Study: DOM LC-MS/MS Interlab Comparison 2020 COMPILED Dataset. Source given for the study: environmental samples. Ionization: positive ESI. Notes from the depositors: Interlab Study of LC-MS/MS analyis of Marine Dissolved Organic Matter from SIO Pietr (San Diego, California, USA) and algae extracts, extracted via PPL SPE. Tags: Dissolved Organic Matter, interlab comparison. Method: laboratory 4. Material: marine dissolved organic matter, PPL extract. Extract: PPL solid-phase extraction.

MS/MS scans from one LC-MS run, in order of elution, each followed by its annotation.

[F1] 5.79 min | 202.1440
mz:64.0852 | relInt:0.024
mz:68.9450 | relInt:0.028
mz:70.0899 | relInt:0.022
mz:72.9454 | relInt:0.032
mz:77.8707 | relInt:0.025
mz:83.0857 | relInt:0.042 | id:C6H11+
mz:88.9690 | relInt:0.032
mz:97.1013 | relInt:0.221 | id:C7H13+
mz:107.0860 | relInt:0.100 | id:C8H11+ (loss of C2H9NO3)
mz:124.1129 | relInt:0.031
mz:125.0964 | relInt:0.479 | id:C8H13O+ (loss of C2H7NO2)
mz:135.0809 | relInt:0.165 | id:C9H11O+ (loss of CH9NO2)
mz:142.1228 | relInt:0.178 | id:C8H16NO+ (loss of C2H4O2)
mz:152.1077 | relInt:0.054 | id:C9H14NO+ (loss of CH6O2)
mz:153.0921 | relInt:0.198 | id:C9H13O2+ (loss of CH7NO)
mz:170.1180 | relInt:1.000 | id:C9H16NO2+ (loss of CH4O)
mz:170.1892 | relInt:0.026
mz:171.1030 | relInt:0.032
Result: Ion C10H20NO3+, likely [M+H]+ of C10H19NO3; structure open.
Candidates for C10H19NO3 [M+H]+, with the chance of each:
  methyl 9-amino-9-oxononanoate, COC(=O)CCCCCCCC(N)=O: 42%
  10-amino-10-oxodecanoic acid, NC(=O)CCCCCCCCC(=O)O: 3%
  8-amino-3,6-dimethyl-8-oxooctanoic acid, CC(CCC(C)CC(=O)O)CC(N)=O: 3%
  none of these: 52%

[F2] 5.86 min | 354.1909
mz:80.0494 | relInt:0.065 | id:C5H6N+
mz:88.0394 | relInt:0.237 | id:C3H6NO2+
mz:95.0856 | relInt:0.213 | id:C7H11+
mz:102.0549 | relInt:0.078 | id:C4H8NO2+
mz:140.0705 | relInt:0.105 | id:C7H10NO2+
mz:155.1070 | relInt:0.109 | id:C9H15O2+
mz:166.0865 | relInt:0.092 | id:C9H12NO2+
mz:175.1124 | relInt:0.115 | id:C12H15O+
mz:202.1230 | relInt:0.150 | id:C13H16NO+
mz:203.1070 | relInt:0.107 | id:C13H15O2+
mz:205.1229 | relInt:0.108 | id:C13H17O2+
mz:206.1186 | relInt:0.065 | id:C12H16NO2+
mz:207.1396 | relInt:0.079
mz:230.1187 | relInt:0.103
mz:234.1496 | relInt:0.182 | id:C14H20NO2+
mz:262.1447 | relInt:0.232 | id:C15H20NO3+ (loss of C3H8O3)
mz:294.1708 | relInt:1.000 | id:C16H24NO4+ (loss of C2H4O2)
mz:354.1924 | relInt:0.369 | id:C18H28NO6+ precursor
Result: Ion C18H28NO6+, likely [M+H]+ of C18H27NO6; structure open.
Candidates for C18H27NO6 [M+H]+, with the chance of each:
  COC(=O)CC1C(C(C)=CC=CC(C)C(=O)OC)CNC1C(=O)OC (in silico): 14%
  none of these: 86%

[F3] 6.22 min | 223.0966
mz:65.0618 | relInt:0.050
mz:81.0492 | relInt:0.050
mz:84.8752 | relInt:0.046
mz:113.1444 | relInt:0.052
mz:123.9858 | relInt:0.055
mz:127.1646 | relInt:0.054
mz:142.8817 | relInt:0.051
mz:145.8141 | relInt:0.055
mz:149.0599 | relInt:1.000 | id:C9H9O2+ (loss of C3H6O2)
mz:163.0752 | relInt:0.139 | id:C10H11O2+ (loss of C2H4O2)
mz:223.0968 | relInt:0.325 | id:C12H15O4+ precursor
Result: Composition C12H15O4+; not identified further.
Candidates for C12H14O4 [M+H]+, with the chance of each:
  methyl 2-(5-methoxy-2,3-dihydro-1-benzofuran-3-yl)acetate, COC(=O)CC1COc2ccc(OC)cc21: 6%
  methyl 2-(6-methoxy-2,3-dihydro-1-benzofuran-3-yl)acetate, COC(=O)CC1COc2cc(OC)ccc21: 4%
  none of these: 90%

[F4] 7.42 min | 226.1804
mz:61.0213 | relInt:0.049
mz:81.0695 | relInt:0.117 | id:C6H9+
mz:83.0851 | relInt:0.105 | id:C6H11+
mz:85.0645 | relInt:0.055 | id:C5H9O+
mz:95.0852 | relInt:0.170 | id:C7H11+
mz:97.0061 | relInt:0.048
mz:97.1008 | relInt:0.132 | id:C7H13+
mz:107.0852 | relInt:0.085 | id:C8H11+
mz:111.0802 | relInt:0.111 | id:C7H11O+
mz:121.1003 | relInt:0.090 | id:C9H13+
mz:128.1067 | relInt:0.055 | id:C7H14NO+ (loss of C6H10O)
mz:163.1486 | relInt:0.482 | id:C12H19+ (loss of CH5NO2)
mz:173.1320 | relInt:0.101 | id:C13H17+ (loss of 2 H2O + NH3)
mz:180.1752 | relInt:0.609 | id:C12H22N+ (loss of CH2O2)
mz:180.7898 | relInt:0.047
mz:181.1590 | relInt:0.191 | id:C12H21O+ (loss of CH3NO)
mz:198.1854 | relInt:0.311 | id:C12H24NO+ (loss of CO)
mz:226.1809 | relInt:1.000 | id:C13H24NO2+ precursor
Result: Composition C13H24NO2+; not identified further.

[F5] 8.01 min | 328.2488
mz:70.9920 | relInt:0.021
mz:81.0698 | relInt:0.037
mz:95.0854 | relInt:0.086
mz:98.0962 | relInt:0.053
mz:99.0801 | relInt:0.037
mz:112.1118 | relInt:0.052 | id:C7H14N+
mz:116.1072 | relInt:0.030 | id:C6H14NO+
mz:123.0805 | relInt:0.094 | id:C8H11O+
mz:135.1170 | relInt:0.056 | id:C10H15+
mz:140.1074 | relInt:0.318 | id:C8H14NO+
mz:141.0915 | relInt:0.288
mz:153.1280 | relInt:0.033
mz:158.1180 | relInt:1.000 | id:C8H16NO2+
mz:176.1287 | relInt:0.560 | id:C8H18NO3+
mz:181.9285 | relInt:0.026
mz:310.2388 | relInt:0.029 | id:C18H32NO3+ (loss of H2O)
mz:311.2239 | relInt:0.070
mz:328.2496 | relInt:0.505 | id:C18H34NO4+ precursor
Result: Level 3: C18H33NO4 | [M+H]+ | CC(C)CC1NC(=O)CCCCCCCC(C)OC(=O)CC1O or isomer

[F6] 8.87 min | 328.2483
mz:81.0696 | relInt:0.025
mz:88.0387 | relInt:0.027
mz:95.0851 | relInt:0.048
mz:98.0960 | relInt:0.035
mz:99.0801 | relInt:0.047
mz:116.1074 | relInt:0.022 | id:C6H14NO+
mz:123.0803 | relInt:0.045 | id:C8H11O+
mz:135.1171 | relInt:0.062 | id:C10H15+
mz:140.1074 | relInt:0.308 | id:C8H14NO+
mz:141.0913 | relInt:0.073
mz:158.1180 | relInt:1.000 | id:C8H16NO2+
mz:176.1286 | relInt:0.841 | id:C8H18NO3+
mz:310.2384 | relInt:0.088 | id:C18H32NO3+ (loss of H2O)
mz:328.2484 | relInt:0.135 | id:C18H34NO4+ precursor
Result: [M+H]+ of C18H33NO4; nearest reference CC(C)CC1NC(=O)CCCCCCCC(C)OC(=O)CC1O, or a close isomer.

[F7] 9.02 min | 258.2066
mz:76.0378 | relInt:0.028
mz:81.0695 | relInt:0.062 | id:C6H9+
mz:83.0858 | relInt:0.027
mz:89.0672 | relInt:0.028
mz:93.0697 | relInt:0.032
mz:95.0854 | relInt:0.075 | id:C7H11+
mz:97.1010 | relInt:0.084 | id:C7H13+
mz:124.8997 | relInt:0.029
mz:163.1483 | relInt:0.368 | id:C12H19+ (loss of C2H9NO3)
mz:173.1318 | relInt:0.101 | id:C13H17+ (loss of CH11NO3)
mz:180.1752 | relInt:0.221 | id:C12H22N+ (loss of C2H6O3)
mz:181.1590 | relInt:0.250 | id:C12H21O+ (loss of C2H7NO2)
mz:198.1863 | relInt:0.142 | id:C12H24NO+ (loss of C2H4O2)
mz:209.1542 | relInt:0.050 | id:C13H21O2+ (loss of CH7NO)
mz:213.1842 | relInt:0.040
mz:226.1806 | relInt:1.000 | id:C13H24NO2+ (loss of CH4O)
mz:227.1647 | relInt:0.088 | id:C13H23O3+ (loss of CH5N)
mz:254.9857 | relInt:0.029
Result: Ion C14H28NO3+, likely [M+H]+ of C14H27NO3; structure open. Class: Fatty Acyls.
Candidates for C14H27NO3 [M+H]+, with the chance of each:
  COC(=O)CCCCCCCCCCCC(N)=O (in silico): 9%
  14-amino-14-oxotetradecanoic acid, NC(=O)CCCCCCCCCCCCC(=O)O (in silico): 3%
  none of these: 88%
